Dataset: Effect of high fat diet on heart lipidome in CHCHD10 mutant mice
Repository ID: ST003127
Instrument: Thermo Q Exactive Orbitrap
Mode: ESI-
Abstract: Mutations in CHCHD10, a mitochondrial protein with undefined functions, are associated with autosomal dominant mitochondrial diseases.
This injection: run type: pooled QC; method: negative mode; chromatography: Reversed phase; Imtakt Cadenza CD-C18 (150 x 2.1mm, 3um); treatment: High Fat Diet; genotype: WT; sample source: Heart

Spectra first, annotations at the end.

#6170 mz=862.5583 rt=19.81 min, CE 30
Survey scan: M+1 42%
78.9588  7.5 = O3P- / 140.0116  4.1 / 167.2060  3.4 / 189.1511  3.4 / 283.2642  60.4 = C18H35O2- / 284.2709  3.3 / 285.2689  4.4 / 307.2639  15.2 = C20H35O2- / 308.2673  20.9 / 309.2715  11.3 / 310.2712  4.9 / 331.2639  100.0 = C22H35O2- / 480.3131  4.6 / 644.6411  3.5 / 739.5260  3.6 / 794.5701  24.2.
#6172 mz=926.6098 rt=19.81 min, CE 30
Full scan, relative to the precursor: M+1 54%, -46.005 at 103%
51.9795  3.0 / 75.0002  3.4 / 112.9856  100.0 = C2H2NaO4- / 214.0082  3.6 / 246.2718  3.6 / 307.2647  5.6 = C20H35O2-.
#6175 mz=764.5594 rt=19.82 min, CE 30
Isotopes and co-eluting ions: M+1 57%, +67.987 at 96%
78.9590  9.5 = O3P- / 255.2330  5.1 = C16H31O2- / 331.2646  100.0 = C22H35O2- / 450.2984  14.6 = C22H45NO6P- / 764.5508  14.0 = precursor.
#6181 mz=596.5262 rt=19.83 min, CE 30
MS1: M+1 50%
81.0015  5.1 / 223.2057  9.7 = C15H27O- / 249.2242  9.9 / 308.2961  51.9 = C20H38NO- / 341.6850  6.9 / 473.0297  6.7 / 550.5198  100.0 = C35H68NO3-.
#6184 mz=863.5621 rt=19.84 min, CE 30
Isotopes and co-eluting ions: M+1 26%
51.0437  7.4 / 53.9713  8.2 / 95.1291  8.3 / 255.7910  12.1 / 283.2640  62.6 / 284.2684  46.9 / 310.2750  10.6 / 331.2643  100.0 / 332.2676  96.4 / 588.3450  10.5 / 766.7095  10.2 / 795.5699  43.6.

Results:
6170 (862.5583): Lipid PE 40:4 (C45H82NO8P, [M-H+HCOONa]-); chains and positions are not fixed. This ion alone may not settle the call. Confidence 0.90.
6172 (926.6098): Composition C48H90NNaO12P-; not identified further. This ion alone may not settle the call.
6175 (764.5594): C44H79NO7P-; most likely C44H80NO7P as [M-H]-. No structure assigned. Confidence 0.97.
6181 (596.5262): Composition C36H70NO5-; not identified further. Likely class: Sphingolipids. Confidence 1.00.
6184 (863.5621): No confident match or formula.
